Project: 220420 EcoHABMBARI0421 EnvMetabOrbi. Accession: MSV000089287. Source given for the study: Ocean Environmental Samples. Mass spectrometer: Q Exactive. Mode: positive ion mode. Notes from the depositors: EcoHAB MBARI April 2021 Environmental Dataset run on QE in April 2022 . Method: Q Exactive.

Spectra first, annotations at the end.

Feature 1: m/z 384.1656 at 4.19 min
201.0909: 0.10 [C13H13O2+ (loss of C5H13NO6)]
213.1277: 0.10 [C15H17O+ (loss of C3H9NO7)]
215.1070: 0.16 [C14H15O2+ (loss of C4H11NO6)]
229.1226: 0.13 [C15H17O2+ (loss of C3H9NO6)]
241.1223: 0.12 [C16H17O2+ (loss of C2H9NO6)]
243.1021: 0.14 [C15H15O3+ (loss of C3H11NO5)]
257.1174: 0.23 [C16H17O3+ (loss of C2H9NO5)]
259.1330: 0.13 [C16H19O3+ (loss of C2H7NO5)]
261.1123: 0.13 [C15H17O4+ (loss of C3H9NO4)]
275.1278: 0.20 [C16H19O4+ (loss of C2H7NO4)]
285.1122: 0.28 [C17H17O4+ (loss of CH9NO4)]
285.1483: 0.15
289.1076: 0.15 [C16H17O5+ (loss of C2H9NO3)]
303.1227: 0.54 [C17H19O5+ (loss of CH7NO3)]
303.1588: 0.17
307.1182: 0.10 [C16H19O6+ (loss of C2H7NO2)]
313.1068: 0.15 [C18H17O5+ (loss of H9NO3)]
313.1435: 0.13
321.1337: 0.41 [C17H21O6+ (loss of CH5NO2)]
324.0981: 0.17
331.1176: 0.47 [C18H19O6+ (loss of 2 H2O + NH3)]
331.1545: 0.26
349.0917: 0.11
349.1284: 1.00 [C18H21O7+ (loss of H2O + NH3)]
349.1653: 0.29
367.1393: 0.65 [C18H23O8+ (loss of NH3)]
367.1760: 0.13
384.1663: 0.20 [C18H26NO8+ (precursor)]
Feature 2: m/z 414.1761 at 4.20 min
184.0736: 0.15 [C9H12O4+•]
215.1070: 0.14 [C14H15O2+ (loss of C5H13NO7)]
243.1384: 0.14 [C16H19O2+ (loss of C3H9NO7)]
245.1176: 0.18 [C15H17O3+ (loss of C4H11NO6)]
255.1021: 0.14 [C16H15O3+ (loss of C3H13NO6)]
269.1172: 0.24 [C17H17O3+ (loss of C2H11NO6)]
271.1328: 0.15 [C17H19O3+ (loss of C2H9NO6)]
273.1122: 0.22 [C16H17O4+ (loss of C3H11NO5)]
287.1278: 0.32 [C17H19O4+ (loss of C2H9NO5)]
297.1122: 0.15 [C18H17O4+ (loss of CH11NO5)]
301.1071: 0.17 [C17H17O5+ (loss of C2H11NO4)]
305.1381: 0.17 [C17H21O5+ (loss of C2H7NO4)]
315.1225: 0.45 [C18H19O5+ (loss of CH9NO4)]
315.1592: 0.16
319.1178: 0.24 [C17H19O6+ (loss of C2H9NO3)]
333.0964: 0.19 [C17H17O7+ (loss of C2H11NO2)]
333.1333: 0.62 [C18H21O6+ (loss of CH7NO3)]
337.1279: 0.17 [C17H21O7+ (loss of C2H7NO2)]
343.1173: 0.28 [C19H19O6+ (loss of H9NO3)]
343.1545: 0.15
351.1067: 0.16
351.1441: 0.38 [C18H23O7+ (loss of CH5NO2)]
361.0908: 0.14
361.1279: 0.70 [C19H21O7+ (loss of 2 H2O + NH3)]
361.1658: 0.24
379.1001: 0.23
379.1389: 1.00 [C19H23O8+ (loss of H2O + NH3)]
397.1498: 0.47 [C19H25O9+ (loss of NH3)]
Feature 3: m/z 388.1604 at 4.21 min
215.1066: 0.16 [C14H15O2+ (loss of C3H11NO7)]
217.1224: 0.16 [C14H17O2+ (loss of C3H9NO7)]
219.1017: 0.19 [C13H15O3+ (loss of C4H11NO6)]
233.1170: 0.15 [C14H17O3+ (loss of C3H9NO6)]
243.1023: 0.18 [C15H15O3+ (loss of C2H11NO6)]
245.1173: 0.16 [C15H17O3+ (loss of C2H9NO6)]
247.0968: 0.22 [C14H15O4+ (loss of C3H11NO5)]
261.1122: 0.30 [C15H17O4+ (loss of C2H9NO5)]
263.1279: 0.15 [C15H19O4+ (loss of C2H7NO5)]
265.1074: 0.21 [C14H17O5+ (loss of C3H9NO4)]
275.0914: 0.17 [C15H15O5+ (loss of C2H11NO4)]
279.1226: 0.28 [C15H19O5+ (loss of C2H7NO4)]
289.1072: 0.44 [C16H17O5+ (loss of CH9NO4)]
289.1430: 0.27
293.1021: 0.23 [C15H17O6+ (loss of C2H9NO3)]
307.1176: 0.67 [C16H19O6+ (loss of CH7NO3)]
307.1539: 0.24
311.1129: 0.18 [C15H19O7+ (loss of C2H7NO2)]
317.1018: 0.19 [C17H17O6+ (loss of H9NO3)]
317.1382: 0.30
321.0969: 0.15 [C16H17O7+ (loss of CH9NO2)]
325.1281: 0.51 [C16H21O7+ (loss of CH5NO2)]
335.1124: 0.64 [C17H19O7+ (loss of 2 H2O + NH3)]
335.1493: 0.46
339.1077: 0.15 [C16H19O8+ (loss of CH7NO)]
353.1230: 1.00 [C17H21O8+ (loss of H2O + NH3)]
353.1600: 0.37
371.1318: 0.34
Feature 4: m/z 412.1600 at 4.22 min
81.0701: 0.02
86.0966: 0.18 [C5H12N+]
95.0856: 0.05 [C7H11+]
104.1071: 0.94 [C5H14NO+]
123.0805: 0.02
125.0000: 0.08
184.0735: 1.00 [C9H12O4+•]
197.1171: 0.03
285.1122: 0.03
313.1068: 0.03
313.1435: 0.04
331.1175: 0.05 [C18H19O6+ (loss of CH7NO3)]
331.1545: 0.04
341.1385: 0.03
349.1281: 0.05 [C18H21O7+ (loss of CH5NO2)]
359.1118: 0.04
359.1494: 0.06
377.1228: 0.09 [C19H21O8+ (loss of H2O + NH3)]
377.1608: 0.07
394.1982: 0.09
395.1334: 0.06 [C19H23O9+ (loss of NH3)]
395.1721: 0.04
Feature 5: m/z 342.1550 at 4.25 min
161.0961: 0.09 [C11H13O+ (loss of C5H11NO6)]
171.1173: 0.10 [C13H15+ (loss of C3H9NO7)]
173.0962: 0.14 [C12H13O+ (loss of C4H11NO6)]
187.1119: 0.11 [C13H15O+ (loss of C3H9NO6)]
191.1067: 0.12 [C12H15O2+ (loss of C4H9NO5)]
199.1116: 0.10 [C14H15O+ (loss of C2H9NO6)]
201.0910: 0.13 [C13H13O2+ (loss of C3H11NO5)]
215.1067: 0.24 [C14H15O2+ (loss of C2H9NO5)]
217.1221: 0.15 [C14H17O2+ (loss of C2H7NO5)]
219.1017: 0.17 [C13H15O3+ (loss of C3H9NO4)]
233.1175: 0.25 [C14H17O3+ (loss of C2H7NO4)]
243.1020: 0.25 [C15H15O3+ (loss of CH9NO4)]
243.1375: 0.10
245.1176: 0.11 [C15H17O3+ (loss of CH7NO4)]
247.0966: 0.20 [C14H15O4+ (loss of C2H9NO3)]
261.1123: 0.55 [C15H17O4+ (loss of CH7NO3)]
261.1483: 0.12
265.1073: 0.13 [C14H17O5+ (loss of C2H7NO2)]
279.1230: 0.50 [C15H19O5+ (loss of CH5NO2)]
289.1073: 0.42 [C16H17O5+ (loss of 2 H2O + NH3)]
289.1432: 0.20
307.0820: 0.11
307.1180: 1.00 [C16H19O6+ (loss of H2O + NH3)]
307.1543: 0.31
324.1454: 0.15 [C16H22NO6+ (loss of H2O)]
325.1285: 0.92 [C16H21O7+ (loss of NH3)]
325.1649: 0.18
342.1557: 0.16 [C16H24NO7+ (precursor)]

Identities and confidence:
1 (384.1656): Likely formula C18H22O8 ([M+NH4]+, ion C18H26NO8+).
2 (414.1761): Ion formula C19H28NO9+; adduct and structure open.
3 (388.1604): Likely formula C17H22O9 ([M+NH4]+, ion C17H26NO9+). Likely class: Prenol lipids.
4 (412.1600): Precursor ion composition C19H26NO9+; no structure assigned.
5 (342.1550): Ion formula C16H24NO7+; adduct and structure open.
